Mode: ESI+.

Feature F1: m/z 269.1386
99.0442 ... 100 [C5H7O2+]
233.1539 ... 53
223.1329 ... 52 [C13H19O3+ loss of CH2O2]
251.1283 ... 41 [C14H19O4+ loss of H2O]
251.1648 ... 39
107.0856 ... 32 [C8H11+]
191.1432 ... 27 [C13H19O+ loss of CH2O4]
173.1327 ... 24 [C13H17+ loss of CH4O5]
109.1013 ... 23 [C8H13+]
123.0805 ... 23 [C8H11O+]
95.0856 ... 22 [C7H11+]
141.0911 ... 22 [C8H13O2+]
133.1013 ... 21 [C10H13+]
215.1433 ... 20
167.0705 ... 19 [C9H11O3+]
101.0598 ... 18 [C5H9O2+]
123.1169 ... 18 [C9H15+]
175.1121 ... 17 [C12H15O+ loss of C2H6O4]
Which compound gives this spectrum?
The ion is C14H21O5+. Confidence 0.97. RT = 7.1 min

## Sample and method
Source given for the study: environmental samples
MS platform: Q Exactive
Study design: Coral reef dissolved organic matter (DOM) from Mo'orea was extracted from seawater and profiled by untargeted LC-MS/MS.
Setting: coral reef, Mo'orea
Method: Q Exactive LC-MS/MS, PPL extract
Material: seawater DOM (PPL extract)
Dataset: Experimental and Environmental Metabolomics of Coral Reef DOM from Moorea, Polynesia (2019)
Repository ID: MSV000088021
